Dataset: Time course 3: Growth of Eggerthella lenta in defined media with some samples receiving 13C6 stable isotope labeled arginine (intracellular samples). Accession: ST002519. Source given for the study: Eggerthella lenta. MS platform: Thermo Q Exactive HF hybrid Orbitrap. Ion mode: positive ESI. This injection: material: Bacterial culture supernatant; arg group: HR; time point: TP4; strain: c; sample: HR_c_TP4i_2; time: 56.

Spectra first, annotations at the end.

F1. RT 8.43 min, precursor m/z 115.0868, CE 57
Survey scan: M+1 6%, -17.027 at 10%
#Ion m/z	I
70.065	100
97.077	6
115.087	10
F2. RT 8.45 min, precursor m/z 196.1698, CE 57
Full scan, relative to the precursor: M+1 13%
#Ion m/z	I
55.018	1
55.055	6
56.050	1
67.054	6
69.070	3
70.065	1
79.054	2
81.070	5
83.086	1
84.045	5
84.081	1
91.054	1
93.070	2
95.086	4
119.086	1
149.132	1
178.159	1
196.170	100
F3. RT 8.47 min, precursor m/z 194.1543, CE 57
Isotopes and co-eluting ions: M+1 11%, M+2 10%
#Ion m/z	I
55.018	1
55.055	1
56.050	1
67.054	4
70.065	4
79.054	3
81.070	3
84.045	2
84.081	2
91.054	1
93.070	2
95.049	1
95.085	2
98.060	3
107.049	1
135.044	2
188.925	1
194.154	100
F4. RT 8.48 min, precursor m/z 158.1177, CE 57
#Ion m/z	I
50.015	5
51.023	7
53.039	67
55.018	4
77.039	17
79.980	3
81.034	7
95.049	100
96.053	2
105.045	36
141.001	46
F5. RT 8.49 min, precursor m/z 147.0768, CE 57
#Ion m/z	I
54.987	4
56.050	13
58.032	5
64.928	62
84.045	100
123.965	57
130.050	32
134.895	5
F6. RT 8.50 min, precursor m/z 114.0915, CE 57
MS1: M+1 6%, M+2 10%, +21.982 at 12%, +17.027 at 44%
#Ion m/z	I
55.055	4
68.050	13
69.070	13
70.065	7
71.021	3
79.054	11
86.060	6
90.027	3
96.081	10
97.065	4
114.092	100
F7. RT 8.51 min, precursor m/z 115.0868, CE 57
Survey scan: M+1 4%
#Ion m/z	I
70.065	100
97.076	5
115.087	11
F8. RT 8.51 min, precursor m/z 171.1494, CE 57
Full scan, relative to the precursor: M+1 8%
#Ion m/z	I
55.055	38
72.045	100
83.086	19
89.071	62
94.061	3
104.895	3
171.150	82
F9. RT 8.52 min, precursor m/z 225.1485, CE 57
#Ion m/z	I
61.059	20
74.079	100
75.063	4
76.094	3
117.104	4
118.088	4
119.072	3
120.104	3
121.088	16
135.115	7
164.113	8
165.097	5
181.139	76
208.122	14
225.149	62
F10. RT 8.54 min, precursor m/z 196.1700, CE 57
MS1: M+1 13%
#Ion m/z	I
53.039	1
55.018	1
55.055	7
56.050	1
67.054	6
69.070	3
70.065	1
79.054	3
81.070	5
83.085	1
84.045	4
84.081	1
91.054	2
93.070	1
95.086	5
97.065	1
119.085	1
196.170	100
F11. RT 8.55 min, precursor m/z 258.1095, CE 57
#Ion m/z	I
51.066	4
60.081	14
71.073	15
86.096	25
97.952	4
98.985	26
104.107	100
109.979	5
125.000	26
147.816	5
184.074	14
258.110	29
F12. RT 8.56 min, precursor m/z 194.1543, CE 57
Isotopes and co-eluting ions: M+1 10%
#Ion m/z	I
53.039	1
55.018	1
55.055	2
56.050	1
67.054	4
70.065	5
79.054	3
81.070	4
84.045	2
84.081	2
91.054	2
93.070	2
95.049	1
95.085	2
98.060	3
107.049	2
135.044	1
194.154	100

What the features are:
F1 (115.0868): Ion formula C5H11N2O+; adduct and structure open. (p = 1.00).
Chance of each structure: 3-aminopiperidin-2-one, NC1CCCNC1=O as [M+H]+: 34%; Ornithine, NCCCC(N)C(=O)O as [M+H-H2O]+: 28%; prolinamide, NC(=O)C1CCCN1 as [M+H]+: 7%; not listed: 31%
Annotated peaks: 115.087 = C5H11N2O+ (precursor); 97.077 = C5H9N2+; 70.065 = C4H8N+
F2 (196.1698): C12H22NO+; most likely C12H21NO as [M+H]+. No structure assigned.
Chance of each structure for C12H21NO [M+H]+: 5-[(E)-oct-1-enyl]pyrrolidin-2-one, CCCCCCC=CC1CCC(=O)N1: 16%; not listed: 84%
Annotated peaks: 196.170 = C12H22NO+ (precursor); 178.159 = C12H20N+; 149.132 = C11H17+; 119.086 = C9H11+; 95.086 = C7H11+; 93.070 = C7H9+; 91.054 = C7H7+; 84.081 = C5H10N+; 84.045 = C4H6NO+; 83.086 = C6H11+; 81.070 = C6H9+; 79.054 = C6H7+; 70.065 = C4H8N+; 69.070 = C5H9+; 67.054 = C5H7+; 56.050 = C3H6N+; 55.055 = C4H7+; 55.018 = C3H3O+
F3 (194.1543): C12H20NO+; most likely C12H19NO as [M+H]+. No structure assigned. (p = 0.85).
Chance of each structure for C12H19NO [M+H]+: 1-azatricyclo[7.3.1.05,13]tridecan-2-one, O=C1CCC2CCCC3CCCN1C32: 15%; 4-methyl-9-azatricyclo[7.3.0.03,5]dodecan-8-one, CC1C2CCC(=O)N3CCCC3CC12: 6%; C=CCC1CCCC(=O)N2CCCC12: 5%; not listed: 74%
Annotated peaks: 194.154 = C12H20NO+ (precursor); 107.049 = C7H7O+; 98.060 = C5H8NO+; 95.085 = C7H11+; 95.049 = C6H7O+; 93.070 = C7H9+; 91.054 = C7H7+; 84.081 = C5H10N+; 84.045 = C4H6NO+; 81.070 = C6H9+; 79.054 = C6H7+; 70.065 = C4H8N+; 67.054 = C5H7+; 56.050 = C3H6N+; 55.055 = C4H7+; 55.018 = C3H3O+
F4 (158.1177): Ion formula C8H16NO2+; adduct and structure open.
Annotated peaks: 95.049 = C6H7O+; 81.034 = C5H5O+; 77.039 = C6H5+; 53.039 = C4H5+; 51.023 = C4H3+
F5 (147.0768): Level 2: Pyroglutamic acid | C5H7NO3 | [M+NH4]+ | O=C1CCC(C(=O)O)N1.
Annotated peaks: 130.050 = C5H8NO3+; 84.045 = C4H6NO+ (*C1CCC(=O)N1); 56.050 = C3H6N+
F6 (114.0915): Ion formula C6H12NO+; adduct and structure open.
Annotated peaks: 114.092 = C6H12NO+ (precursor); 97.065 = C6H9O+; 96.081 = C6H10N+; 86.060 = C4H8NO+; 79.054 = C6H7+; 70.065 = C4H8N+; 69.070 = C5H9+; 68.050 = C4H6N+; 55.055 = C4H7+
F7 (115.0868): Ion formula C5H11N2O+; adduct and structure open.
Chance of each structure: 3-aminopiperidin-2-one, NC1CCCNC1=O as [M+H]+: 34%; Ornithine, NCCCC(N)C(=O)O as [M+H-H2O]+: 28%; prolinamide, NC(=O)C1CCCN1 as [M+H]+: 7%; not listed: 31%
Annotated peaks: 115.087 = C5H11N2O+ (precursor); 97.076 = C5H9N2+; 70.065 = C4H8N+
F8 (171.1494): C9H19N2O+; most likely C9H18N2O as [M+H]+. No structure assigned.
Chance of each structure for C9H18N2O [M+H]+: 3-Cyclohexyl-1,1-dimethylurea, CN(C)C(=O)NC1CCCCC1: 28%; not listed: 72%
Annotated peaks: 171.150 = C9H19N2O+ (precursor); 89.071 = C3H9N2O+; 83.086 = C6H11+; 72.045 = C3H6NO+; 55.055 = C4H7+
F9 (225.1485): Not annotated.
F10 (196.1700): C12H22NO+; most likely C12H21NO as [M+H]+. No structure assigned. (p = 0.75).
Chance of each structure for C12H21NO [M+H]+: 5-[(E)-oct-1-enyl]pyrrolidin-2-one, CCCCCCC=CC1CCC(=O)N1: 16%; not listed: 84%
Annotated peaks: 196.170 = C12H22NO+ (precursor); 119.085 = C9H11+; 97.065 = C6H9O+; 95.086 = C7H11+; 93.070 = C7H9+; 91.054 = C7H7+; 84.081 = C5H10N+; 84.045 = C4H6NO+; 83.085 = C6H11+; 81.070 = C6H9+; 79.054 = C6H7+; 70.065 = C4H8N+; 69.070 = C5H9+; 67.054 = C5H7+; 56.050 = C3H6N+; 55.055 = C4H7+; 55.018 = C3H3O+; 53.039 = C4H5+
F11 (258.1095): C8H20NO6P, seen as [M+H]+. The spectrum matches Glycero-3-phosphocholine, C[N+](C)(C)CCOP(=O)([O-])OCC(O)CO (MSI level 2).
Annotated peaks: 258.110 = C8H21NO6P+ (precursor); 184.074 = C5H15NO4P+; 125.000 = C2H6O4P+; 104.107 = C5H14NO+; 98.985 = H4O4P+; 86.096 = C5H12N+; 60.081 = C3H10N+
F12 (194.1543): C12H20NO+; most likely C12H19NO as [M+H]+. No structure assigned.
Chance of each structure for C12H19NO [M+H]+: 1-azatricyclo[7.3.1.05,13]tridecan-2-one, O=C1CCC2CCCC3CCCN1C32: 15%; 4-methyl-9-azatricyclo[7.3.0.03,5]dodecan-8-one, CC1C2CCC(=O)N3CCCC3CC12: 6%; C=CCC1CCCC(=O)N2CCCC12: 5%; not listed: 74%
Annotated peaks: 194.154 = C12H20NO+ (precursor); 107.049 = C7H7O+; 98.060 = C5H8NO+; 95.085 = C7H11+; 95.049 = C6H7O+; 93.070 = C7H9+; 91.054 = C7H7+; 84.081 = C5H10N+; 84.045 = C4H6NO+; 81.070 = C6H9+; 79.054 = C6H7+; 70.065 = C4H8N+; 67.054 = C5H7+; 56.050 = C3H6N+; 55.055 = C4H7+; 55.018 = C3H3O+; 53.039 = C4H5+
